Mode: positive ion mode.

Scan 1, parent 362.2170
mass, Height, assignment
60.0812, 16, C3H10N+
67.0545, 4, C5H7+
81.0700, 7, C6H9+
85.0284, 77, C4H5O2+
91.0543, 4, C7H7+
93.0698, 11, C7H9+
95.0855, 11, C7H11+
107.0854, 15, C8H11+
109.1010, 15, C8H13+
119.0855, 19, C9H11+
121.1011, 5, C9H13+
123.1167, 25, C9H15+
133.1011, 9, C10H13+
137.0960, 24, C9H13O+
141.0184, 5, C6H5O4+
144.1015, 6, C7H14NO2+
145.0496, 8, C6H9O4+
147.0802, 7, C10H11O+
151.1116, 21, C10H15O+
155.1066, 5, C9H15O2+
165.0909, 22, C10H13O2+ (loss of C7H19NO5)
167.1067, 11, C10H15O2+ (loss of C7H17NO5)
169.1222, 51, C10H17O2+ (loss of C7H15NO5)
183.1016, 7, C10H15O3+ (loss of C7H17NO4)
201.1116, 5, C10H17O4+ (loss of C7H15NO3)
267.1215, 6, 
285.1324, 7, C14H21O6+ (loss of C3H11NO)
362.2171, 100, C17H32NO7+ (precursor)
Annotation: Composition C17H32NO7+; not identified further. Estimated probability 1.00. Eluted at 2.4 min.

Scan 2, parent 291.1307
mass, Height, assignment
69.0701, 2, C5H9+
81.0699, 3, C6H9+
84.0808, 2, C5H10N+
102.0914, 2, C5H12NO+ (loss of C8H8NNaO3)
103.0576, 2, 
120.0806, 2, C8H10N+ (loss of C5H10NNaO4)
122.0271, 4, 
123.0522, 2, C4H8N2NaO+ (loss of C9H12O3)
123.1169, 2, C9H15+ (loss of C4H5N2NaO4)
130.0508, 2, C6H7N2Na+•
130.0651, 13, C9H8N+ (loss of C4H12NNaO4)
132.0807, 2, C9H10N+ (loss of C4H10NNaO4)
146.0601, 3, C9H8NO+ (loss of C4H12NNaO3)
151.0478, 12, C5H8N2NaO2+ (loss of C8H12O2)
152.0318, 14, C5H7NNaO3+ (loss of C8H13NO)
159.0917, 13, C10H11N2+ (loss of C3H9NaO4)
169.0583, 14, C5H10N2NaO3+ (loss of C8H10O)
170.0598, 4, 
184.0759, 4, C12H10NO+ (loss of CH10NNaO3)
185.0707, 6, C11H9N2O+ (loss of C2H11NaO3)
188.0706, 7, C11H10NO2+ (loss of C2H10NNaO2)
200.0703, 2, C12H10NO2+ (loss of CH10NNaO2)
201.1017, 4, C12H13N2O+ (loss of CH7NaO3)
202.1071, 3, C9H16NO4+ (loss of C4H4NNa)
227.0814, 11, 
245.0917, 13, 
274.1046, 14, C13H17NNaO4+ (loss of NH3)
291.1309, 100, C13H20N2NaO4+ (precursor)
Annotation: Ion C13H20N2NaO4+, likely [M+Na]+ of C13H20N2O4; structure open. Estimated probability 0.90. Eluted at 2.8 min.

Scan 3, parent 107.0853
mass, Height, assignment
53.0390, 6, C4H5+ (loss of C4H6)
54.0423, 2, 
56.9651, 1, 
58.0656, 1, 
60.0447, 1, 
61.0401, 4, 
62.9902, 8, 
65.0388, 6, C5H5+ (loss of C3H6)
67.0544, 6, C5H7+ (loss of C3H4)
72.9372, 5, 
77.0129, 4, 
79.0543, 100, C6H7+ (loss of C2H4)
80.0496, 13, 
80.0574, 5, 
81.0334, 1, 
81.0450, 1, 
86.0180, 1, 
89.9637, 1, 
90.9477, 2, 
91.0542, 74, C7H7+ (loss of CH4)
92.0571, 1, 
92.0620, 3, 
95.0491, 16, 
96.0445, 3, 
96.0524, 17, 
105.0447, 3, 
105.0698, 29, 
107.0854, 58, C8H11+ (precursor)
Annotation: Composition C8H11+; not identified further. Estimated probability 1.00. Eluted at 2.5 min.
Possible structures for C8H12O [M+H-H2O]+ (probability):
- 2,5-dimethylcyclohexa-2,4-dien-1-ol, CC1=CC=C(C)C(O)C1, p=0.07
- 1,5-dimethylcyclohexa-2,4-dien-1-ol, CC1=CC=CC(C)(O)C1, p=0.06
- 1,4-dimethylcyclohexa-2,4-dien-1-ol, CC1=CCC(C)(O)C=C1, p=0.05
- other, p=0.82

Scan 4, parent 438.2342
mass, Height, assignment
81.0698, 2, 
95.0603, 3, 
98.0963, 24, C6H12N+
110.0711, 27, C5H8N3+
119.0602, 3, 
120.0807, 4, 
136.0868, 32, C7H10N3+
138.1021, 3, 
163.1118, 2, 
164.0816, 7, C8H10N3O+
164.1180, 8, C9H14N3+
166.0851, 3, 
176.1179, 6, C10H14N3+
182.0927, 2, 
190.1341, 4, 
191.1060, 3, 
207.1600, 2, 
209.1167, 3, 
220.1079, 100, C11H14N3O2+
221.1113, 7, 
227.1276, 2, 
235.1550, 58, C12H19N4O+
236.1585, 4, 
263.1499, 21, C13H19N4O2+ (loss of C7H13NO4)
281.1599, 5, C13H21N4O3+ (loss of C7H11NO3)
295.1751, 14, 
394.2444, 14, C19H32N5O4+ (loss of CO2)
438.2386, 7, C20H32N5O6+ (precursor)
Annotation: Ion C20H32N5O6+, likely [2M+NH4]+ of C10H14N2O3; structure open. Likely class: Carboxylic acids and derivatives. Another ion of the same compound would help confirm this. Estimated probability 0.91. Eluted at 2.6 min.

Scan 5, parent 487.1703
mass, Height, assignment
58.0689, 1, 
70.0654, 3, 
84.0450, 1, 
85.0284, 13, C4H5O2+
86.0964, 2, 
97.0284, 2, 
107.0492, 11, C7H7O+
113.0236, 2, 
114.0421, 1, 
114.0661, 8, 
120.0807, 49, C8H10N+
127.0392, 2, 
131.0337, 2, 
136.0756, 62, C8H10NO+
139.0390, 1, 
141.0179, 15, C6H5O4+
159.0289, 1, 
205.0971, 10, C11H13N2O2+
238.0272, 2, 
238.1226, 2, 
283.1431, 17, C17H19N2O2+
311.1382, 100, C18H19N2O3+ (loss of C6H8O6)
312.1407, 9, 
Annotation: Ion C24H27N2O9+, likely [M+H]+ of C24H26N2O9; structure open. Estimated probability 0.95. Eluted at 2.4 min.
Possible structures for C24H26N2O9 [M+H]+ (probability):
- O=C1NC(Cc2ccc(OC3OC(C(=O)O)C(O)C(O)C3O)cc2)C(=O)NC1Cc1ccccc1 (in silico), p=0.18
- other, p=0.82

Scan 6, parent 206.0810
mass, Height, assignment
81.0336, 8, 
84.9597, 9, 
95.0854, 3, 
102.9700, 3, 
116.9970, 5, 
117.0696, 3, C9H9+ (loss of C2H3NO3)
118.0650, 100, C8H8N+ (loss of C3H4O3)
119.0685, 3, 
130.0650, 67, C9H8N+ indolylmethyl (quinolinium)
131.0723, 5, 
132.0807, 22, C9H10N+ (loss of C2H2O3)
135.0076, 5, 
142.0650, 3, C10H8N+ (loss of CH2O2 + H2O)
144.0806, 17, C10H10N+ (loss of CH2O3)
144.9920, 5, 
146.0599, 71, C9H8NO+ (loss of C2H4O2)
147.0634, 3, 
147.0802, 8, 
149.0709, 4, 
160.0756, 90, C10H10NO+ (loss of CH2O2)
161.0804, 4, 
161.0958, 6, 
163.0025, 13, 
170.0599, 43, C11H8NO+ (loss of 2 H2O)
188.0704, 92, C11H10NO2+ (loss of H2O)
189.0732, 4, 
189.0909, 4, 
206.0795, 42, C11H12NO3+ (precursor)
Annotation: Neutral formula C11H11NO3 ([M+H]+); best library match Indolelactic acid, SMILES c1(CC(O)C(=O)O)c[nH]c2ccccc12. Eluted at 2.7 min.

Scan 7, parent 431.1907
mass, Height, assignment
85.0285, 9, C4H5O2+
89.0595, 7, C4H9O2+
93.0698, 7, C7H9+
95.0855, 7, C7H11+
105.0699, 7, C8H9+
107.0857, 7, C8H11+
114.0659, 11, 
119.0857, 7, C9H11+
131.0854, 9, C10H11+
133.1010, 15, C10H13+
135.0802, 8, C9H11O+
141.0182, 8, C6H5O4+
145.1012, 9, C11H13+
159.1171, 18, C12H15+
161.1323, 16, C12H17+
163.1116, 7, C11H15O+
165.0914, 8, C10H13O2+
173.1325, 27, C13H17+
177.0910, 9, C11H13O2+
191.1429, 14, C13H19O+
201.1272, 17, C14H17O+
201.1639, 8, C15H21+
219.1379, 100, C14H19O2+
219.1742, 9, C15H23O+
237.1482, 70, C14H21O3+ (loss of C6H10O7)
238.1469, 7, 
255.1579, 33, 
256.0972, 12, 
Annotation: Ion C20H31O10+, likely [M+H]+ of C20H30O10; structure open. Estimated probability 0.95. Eluted at 2.8 min.

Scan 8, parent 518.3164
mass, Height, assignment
59.0495, 3, 
70.0655, 3, 
85.0285, 2, 
87.0441, 27, C4H7O2+
89.0597, 78, C4H9O2+
103.0389, 100, C4H7O3+
103.0749, 2, 
104.0430, 2, 
107.0704, 2, 
114.0659, 7, 
131.0703, 13, C6H11O3+
133.0859, 65, C6H13O3+
134.0895, 2, 
147.0653, 13, C6H11O4+
175.0964, 7, C8H15O4+
177.1121, 19, C8H17O4+
191.0916, 7, C8H15O5+
207.1232, 4, C9H19O5+
219.1217, 3, 
221.1379, 2, 
235.1183, 4, 
291.1307, 3, 
360.0217, 2, 
367.9453, 2, 
447.3470, 3, 
473.2628, 13, 
492.4024, 2, 
518.3160, 8, C22H48NO12+ (precursor)
Annotation: Ion C22H48NO12+, likely [M+NH4]+ of C22H44O12; structure open. Estimated probability 0.93. Eluted at 2.8 min.
Possible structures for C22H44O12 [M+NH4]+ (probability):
- CCOC(=O)COCCOCCOCCOCCOCCOCCOCCOCCOCCO (in silico), p=0.20
- COC(=O)CCOCCOCCOCCOCCOCCOCCOCCOCCOCCO, p=0.03
- other, p=0.77

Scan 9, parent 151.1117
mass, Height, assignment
61.0401, 6, 
67.0545, 5, C5H7+ (loss of C5H8O)
69.0338, 30, C4H5O+ (loss of C6H10)
69.0702, 3, C5H9+ (loss of C5H6O)
79.0544, 2, C6H7+ (loss of C4H8O)
80.0496, 3, 
81.0700, 18, C6H9+ (loss of C4H6O)
86.0601, 5, 
89.0184, 7, 
91.0542, 3, C7H7+ (loss of C3H8O)
93.0699, 12, C7H9+ (loss of C3H6O)
95.0491, 3, C6H7O+ (loss of C4H8)
95.0855, 6, C7H11+ (loss of C3H4O)
96.0808, 2, 
98.0237, 22, 
105.0699, 9, C8H9+ (loss of C2H6O)
107.0289, 2, 
107.0855, 6, C8H11+ (loss of C2H4O)
109.0648, 12, C7H9O+ (loss of C3H6)
109.1012, 13, C8H13+ (loss of C2H2O)
110.0602, 4, 
116.9971, 2, 
123.0553, 5, 
123.0803, 7, C8H11O+ (loss of C2H4)
123.1168, 14, C9H15+ (loss of CO)
133.1012, 4, C10H13+ (loss of H2O)
135.0077, 3, 
151.1118, 100, C10H15O+ (precursor)
Annotation: Composition C10H15O+; not identified further. May be an in-source fragment. Estimated probability 1.00. Eluted at 2.3 min.

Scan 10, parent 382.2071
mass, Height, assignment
72.0810, 23, 
73.0842, 4, 
81.0701, 4, 
85.0282, 4, C4H5O2+
93.0698, 20, C7H9+
95.0855, 19, C7H11+
107.0852, 25, C8H11+
109.1010, 14, C8H13+
114.0662, 12, 
120.0804, 10, 
121.0839, 8, 
123.0803, 4, C8H11O+
123.1167, 8, C9H15+
126.0549, 8, 
135.1167, 74, C10H15+
141.0180, 22, C6H5O4+
153.1273, 100, C10H17O+
166.0858, 5, C9H12NO2+
170.1255, 4, 
171.1010, 4, 
171.1377, 9, C10H19O2+
187.1075, 42, 
188.1112, 39, 
189.1120, 16, 
205.0837, 11, 
207.0987, 17, 
251.1063, 10, 
269.1165, 19, 
Annotation: Composition C16H32NO9+; not identified further. Estimated probability 0.93. Eluted at 2.6 min.

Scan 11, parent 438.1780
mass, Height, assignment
91.0542, 10, C7H7+
93.0698, 20, C7H9+
107.0492, 5, C7H7O+
107.0853, 7, C8H11+
117.0699, 12, C9H9+
121.0647, 21, C8H9O+
121.1009, 11, C9H13+
135.0803, 64, C9H11O+
149.0961, 10, C10H13O+
153.0909, 22, C9H13O2+
163.0753, 100, C10H11O2+
167.1065, 20, C10H15O2+
181.0858, 93, C10H13O3+
182.0894, 5, 
191.1065, 14, C12H15O2+
199.0962, 45, 
209.1178, 8, C12H17O3+
227.1275, 7, 
243.1123, 6, C14H15N2O2+ (loss of C6H14NO4P)
245.1292, 5, 
259.1002, 43, 
263.1396, 11, 
354.1364, 27, 
384.1485, 8, 
402.1578, 23, C20H25N3O4P+ (loss of 2 H2O)
420.1684, 44, C20H27N3O5P+ (loss of H2O)
421.1722, 6, 
438.1800, 23, C20H29N3O6P+ (precursor)
Annotation: Ion C20H29N3O6P+; neutral C20H28N3O6P, RDBE 9; structure open. Eluted at 2.5 min.

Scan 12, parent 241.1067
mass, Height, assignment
61.0400, 40, 
71.0494, 42, C4H7O+ (loss of C8H10O4)
81.0336, 29, C5H5O+ (loss of C7H12O4)
82.0652, 18, 
95.0491, 33, C6H7O+ (loss of C6H10O4)
105.0333, 25, C7H5O+ (loss of C5H12O4)
113.0594, 49, C6H9O2+ (loss of C6H8O3)
114.0662, 33, 
117.0695, 37, C9H9+ (loss of C3H8O5)
123.0437, 20, C7H7O2+ (loss of C5H10O3)
126.0550, 23, 
127.0390, 19, C6H7O3+ (loss of C6H10O2)
131.0854, 18, C10H11+ (loss of C2H6O5)
135.0803, 30, C9H11O+ (loss of C3H6O4)
139.0388, 19, C7H7O3+ (loss of C5H10O2)
159.0805, 56, C11H11O+ (loss of CH6O4)
163.0754, 46, C10H11O2+ (loss of C2H6O3)
177.0909, 100, C11H13O2+ (loss of CH2O2 + H2O)
181.0859, 71, C10H13O3+ (loss of C2H4O2)
187.0752, 20, C12H11O2+ (loss of 3 H2O)
190.0496, 25, 
194.0946, 22, C11H14O3+•
194.1170, 29, 
195.1010, 47, C11H15O3+ (loss of CH2O2)
195.1496, 26, 
205.0857, 52, C12H13O3+ (loss of 2 H2O)
223.0966, 58, C12H15O4+ (loss of H2O)
241.1057, 40, C12H17O5+ (precursor)
Annotation: Precursor ion composition C12H17O5+; no structure assigned. Eluted at 2.4 min.

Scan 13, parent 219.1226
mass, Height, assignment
61.0400, 27, 
67.0545, 8, C5H7+ (loss of C5H12O5)
83.0492, 15, C5H7O+ (loss of C5H12O4)
90.9476, 12, 
91.0541, 31, C7H7+ (loss of C3H12O5)
93.0698, 14, C7H9+ (loss of C3H10O5)
95.0854, 35, C7H11+ (loss of C3H8O5)
101.0232, 13, C4H5O3+ (loss of C6H14O2)
102.0548, 13, 
109.1010, 18, C8H13+ (loss of C2H6O5)
119.0855, 91, C9H11+ (loss of CH8O5)
137.0960, 100, C9H13O+ (loss of CH6O4)
145.1012, 9, 
147.0802, 15, C10H11O+ (loss of H8O4)
155.1064, 22, C9H15O2+ (loss of CH2O2 + H2O)
159.1164, 17, 
160.0756, 14, 
163.0751, 11, 
165.0912, 19, C10H13O2+ (loss of 3 H2O)
173.0951, 12, 
175.1232, 15, 
176.0703, 18, 
177.0542, 14, 
177.9669, 22, 
183.1015, 11, C10H15O3+ (loss of 2 H2O)
192.0653, 35, 
201.1120, 69, C10H17O4+ (loss of H2O)
202.0863, 14, 
Annotation: Ion C10H19O5+, likely [M+H]+ of C10H18O5; structure open. Likely class: Hydroxy acids and derivatives. Estimated probability 0.97. Eluted at 2.4 min.

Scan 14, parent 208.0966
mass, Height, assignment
55.0547, 8, C4H7+ (loss of C7H7NO3)
80.0496, 5, C5H6N+ (loss of C6H8O3)
81.0336, 2, 
83.0491, 4, C5H7O+ (loss of C6H7NO2)
84.9597, 4, 
90.0549, 86, C3H8NO2+ (loss of C8H6O)
91.0541, 100, C7H7+ (loss of C4H7NO3)
92.0573, 3, 
94.0651, 2, 
101.0596, 13, C5H9O2+ (loss of C6H5NO)
108.0443, 21, C6H6NO+ (loss of C5H8O2)
112.0757, 3, 
119.0855, 2, 
120.0807, 11, C8H10N+ (loss of C3H4O3)
122.0598, 7, C7H8NO+ (loss of C4H6O2)
147.0801, 3, 
148.0746, 3, 
149.0602, 2, 
149.0962, 4, 
150.0909, 5, C9H12NO+ (loss of C2H2O2)
161.0958, 3, 
162.0908, 8, C10H12NO+ (loss of CH2O2)
167.0561, 2, 
179.1178, 3, 
180.1014, 11, C10H14NO2+ (loss of CO)
190.0863, 5, C11H12NO2+ (loss of H2O)
190.1071, 6, 
208.0942, 6, C11H14NO3+ (precursor)
Annotation: Composition C11H14NO3+; not identified further. Estimated probability 1.00. Eluted at 2.5 min.

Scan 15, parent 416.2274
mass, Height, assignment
57.0703, 2, 
58.0655, 3, 
73.0286, 3, 
81.0699, 11, C6H9+
84.0808, 10, C5H10N+
87.0441, 2, 
89.0597, 21, C4H9O2+
95.0855, 2, 
99.0440, 20, C5H7O2+
102.0912, 7, C5H12NO+
115.0389, 8, C5H7O3+
117.0544, 2, 
123.1167, 38, C9H15+
124.1199, 2, 
133.0493, 2, 
133.0858, 10, C6H13O3+
145.0495, 24, C6H9O4+
159.0651, 13, C7H11O4+
162.0760, 5, C6H12NO4+
176.0914, 2, 
202.1071, 100, C9H16NO4+
203.1105, 5, 
216.1230, 44, C10H18NO4+
217.1266, 2, 
228.1230, 3, 
242.1383, 2, 
269.1170, 3, 
416.2273, 40, C20H34NO8+ (precursor)
Annotation: Ion C20H34NO8+, likely [M+H]+ of C20H33NO8; structure open. Estimated probability 0.96. Eluted at 2.6 min.

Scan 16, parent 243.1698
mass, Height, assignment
69.0701, 9, C5H9+ (loss of C7H14N2O3)
84.0808, 6, C5H10N+ (loss of C7H13NO3)
85.0396, 19, C3H5N2O+ (loss of C9H18O2)
86.0964, 4, C5H12N+ (loss of C7H11NO3)
96.0807, 8, C6H10N+ (loss of C6H13NO3)
113.0344, 9, C4H5N2O2+ (loss of C8H18O)
113.1072, 19, C6H13N2+ (loss of C6H10O3)
119.0855, 6, C9H11+ (loss of C3H12N2O3)
125.0596, 10, C7H9O2+ (loss of C5H14N2O)
130.0500, 4, 
133.1011, 4, 
141.1021, 100, C7H13N2O+ (loss of C5H10O2)
142.1058, 4, 
143.0702, 6, C7H11O3+ (loss of C5H12N2)
147.0806, 3, 
161.0959, 9, C11H13O+ (loss of CH10N2O2)
165.0908, 5, C10H13O2+ (loss of C2H10N2O)
169.0970, 11, C8H13N2O2+ (loss of C4H10O)
179.1064, 4, C11H15O2+ (loss of CH8N2O)
183.1006, 3, 
187.1229, 4, 
189.0908, 4, 
196.1696, 5, 
197.1638, 5, C11H21N2O+ (loss of CH2O2)
207.1013, 5, 
225.1127, 9, 
225.1597, 71, C12H21N2O2+ (loss of H2O)
226.1629, 4, 
Annotation: Ion C12H23N2O3+, likely [M+H]+ of C12H22N2O3; structure open. Estimated probability 0.98. Eluted at 2.6 min.

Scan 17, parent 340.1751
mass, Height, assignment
57.0338, 2, 
60.0812, 9, C3H10N+
70.0654, 1, 
79.0542, 2, 
85.0284, 100, C4H5O2+
86.0318, 2, 
91.0542, 5, C7H7+
105.0698, 14, C8H9+
109.0647, 1, 
114.0663, 1, 
119.0490, 5, C8H7O+
120.0806, 2, 
123.0803, 1, 
133.0647, 26, C9H9O+
137.0599, 2, 
144.1017, 5, C7H14NO2+ (loss of C10H12O4)
151.0754, 6, C9H11O2+ (loss of C8H15NO4)
161.0596, 18, C10H9O2+ (loss of C7H17NO4)
161.1077, 2, 
164.0704, 3, 
179.0704, 5, C10H11O3+ (loss of C7H15NO3)
179.1175, 3, 
191.0815, 3, 
235.0967, 4, 
263.0904, 2, 
281.1009, 3, 
321.1078, 1, 
340.1755, 44, C17H26NO6+ (precursor)
Annotation: Composition C17H26NO6+; not identified further. Estimated probability 1.00. Eluted at 2.5 min.

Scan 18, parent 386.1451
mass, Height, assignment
85.0285, 2, 
107.0488, 7, C7H7O+
114.0663, 4, 
133.0647, 80, C9H9O+
134.0679, 3, 
141.0181, 2, 
147.0802, 12, C10H11O+
147.1166, 1, 
151.1115, 2, 
175.0752, 77, C11H11O2+
176.0792, 3, 
191.1053, 2, 
193.0857, 100, C11H13O3+ (loss of C6H11NO6)
194.0895, 5, 
199.0212, 3, 
209.1130, 11, 
209.1292, 3, 
210.1157, 3, 
210.1858, 2, 
211.1278, 4, 
217.0318, 2, 
Annotation: Ion C17H24NO9+, likely [M+NH4]+ of C17H20O9; structure open. Estimated probability 0.98. Eluted at 2.3 min.

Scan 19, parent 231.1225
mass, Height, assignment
55.0182, 3, C3H3O+ (loss of C8H16O4)
55.0547, 18, C4H7+ (loss of C7H12O5)
57.0339, 9, 
61.0400, 3, 
67.0545, 3, C5H7+ (loss of C6H12O5)
69.0701, 14, C5H9+ (loss of C6H10O5)
79.0542, 4, C6H7+ (loss of C5H12O5)
83.0855, 100, C6H11+ (loss of C5H8O5)
86.0962, 4, 
93.0698, 9, C7H9+ (loss of C4H10O5)
95.0854, 6, C7H11+ (loss of C4H8O5)
97.0648, 3, C6H9O+ (loss of C5H10O4)
99.0440, 4, 
107.0855, 2, 
111.0803, 51, C7H11O+ (loss of C4H8O4)
118.0862, 3, 
121.0646, 4, C8H9O+ (loss of C3H10O4)
121.1011, 2, 
129.0908, 12, C7H13O2+ (loss of C4H6O3)
135.1166, 7, 
139.0752, 10, C8H11O2+ (loss of C3H8O3)
149.0961, 3, C10H13O+ (loss of CH6O4)
157.0859, 26, C8H13O3+ (loss of C3H6O2)
175.0963, 69, C8H15O4+ (loss of C3H4O)
176.0997, 3, 
213.0432, 4, 
213.1119, 34, C11H17O4+ (loss of H2O)
231.1226, 36, C11H19O5+ (precursor)
Annotation: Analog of Suberyl glycine (O=C(O)CCCCCCC(O)=NCC(=O)O); mass difference -0.9952, +CH -N. So [M+H]+ of C11H18O5. The scaffold is a hypothesis. Eluted at 2.7 min.

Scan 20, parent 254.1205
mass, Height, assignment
61.0400, 4, 
73.0109, 5, C3H5S+ (loss of C10H15NO2)
81.0336, 8, C5H5O+ (loss of C8H15NOS)
81.0700, 3, C6H9+ (loss of C7H11NO2S)
100.0215, 2, C4H6NS+ (loss of C9H14O2)
108.0444, 2, C6H6NO+ (loss of C7H14OS)
110.0964, 26, C7H12N+ (loss of C6H8O2S)
127.0389, 3, 
130.0497, 2, 
134.0963, 2, C9H12N+ (loss of C4H8O2S)
136.1120, 21, C9H14N+ (loss of C4H6O2S)
138.0550, 2, C7H8NO2+ (loss of C6H12S)
139.0390, 3, 
145.0317, 10, C6H9O2S+ (loss of C7H11N)
146.0268, 28, C5H8NO2S+ (loss of C8H12)
146.0597, 2, C9H8NO+ (loss of C4H12OS)
160.0760, 2, C10H10NO+ (loss of C3H10OS)
166.0863, 2, C9H12NO2+ (loss of C4H8S)
172.0758, 3, C11H10NO+ (loss of C2H10OS)
176.0707, 5, C10H10NO2+ (loss of C3H10S)
177.0295, 2, 
180.1018, 5, C10H14NO2+ (loss of C3H6S)
188.0703, 8, 
190.0854, 4, C11H12NO2+ (loss of C2H8S)
206.0809, 5, 
218.0805, 3, 
236.0915, 2, 
254.1209, 100, C13H20NO2S+ (precursor)
Annotation: Composition C13H20NO2S+; not identified further. Estimated probability 0.94. Eluted at 2.3 min.

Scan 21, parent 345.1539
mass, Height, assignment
67.0544, 3, 
69.0337, 3, 
72.0810, 11, 
81.0699, 8, C6H9+
85.0284, 11, C4H5O2+
86.0964, 4, 
93.0698, 9, C7H9+
95.0853, 3, 
107.0854, 7, C8H11+
109.1011, 7, C8H13+
113.0232, 5, C5H5O3+
116.0705, 4, 
123.1166, 7, C9H15+
131.0337, 3, 
133.1009, 5, C10H13+
141.0182, 4, C6H5O4+
149.0961, 6, C10H13O+ (loss of C6H12O7)
150.0548, 10, 
151.1117, 100, C10H15O+ (loss of C6H10O7)
152.1151, 4, 
168.0657, 4, 
169.0978, 3, 
169.1222, 70, C10H17O2+ (loss of C6H8O6)
170.1267, 3, 
179.1060, 5, C11H15O2+ (loss of C5H10O6)
187.1076, 23, 
215.1024, 4, 
234.1249, 7, 
Annotation: Ion C16H25O8+, likely [M+H]+ of C16H24O8; structure open. Estimated probability 0.92. Eluted at 2.3 min.

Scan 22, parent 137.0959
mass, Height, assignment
55.0183, 5, C3H3O+ (loss of C6H10)
55.0546, 3, 
57.0703, 3, 
65.0389, 2, 
67.0545, 27, C5H7+ (loss of C4H6O)
69.0337, 6, C4H5O+ (loss of C5H8)
69.0701, 5, C5H9+ (loss of C4H4O)
79.0543, 9, C6H7+ (loss of C3H6O)
80.0496, 2, 
81.0334, 2, 
81.0700, 100, C6H9+ (loss of C3H4O)
82.0652, 7, 
82.0732, 2, 
83.0492, 8, C5H7O+ (loss of C4H6)
91.0542, 30, C7H7+ (loss of C2H6O)
93.0698, 23, C7H9+ (loss of C2H4O)
94.0731, 2, 
95.0490, 10, C6H7O+ (loss of C3H6)
95.0854, 59, C7H11+ (loss of C2H2O)
109.0648, 8, C7H9O+ (loss of C2H4)
109.0761, 3, 
109.1011, 13, C8H13+ (loss of CO)
110.0599, 11, 
119.0854, 18, C9H11+ (loss of H2O)
120.0443, 3, 
122.0359, 4, 
128.9505, 2, 
137.0961, 30, C9H13O+ (precursor)
Annotation: Composition C9H13O+; not identified further. Estimated probability 1.00. Eluted at 2.7 min.

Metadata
Organism: Homo sapiens
Acquired on: Q Exactive
Clinical group: type 1 diabetes, overweight
Method: C18 RP-UHPLC, positive mode, Q Exactive
Material: urine
Project: IIN - Seed Urine Data
MassIVE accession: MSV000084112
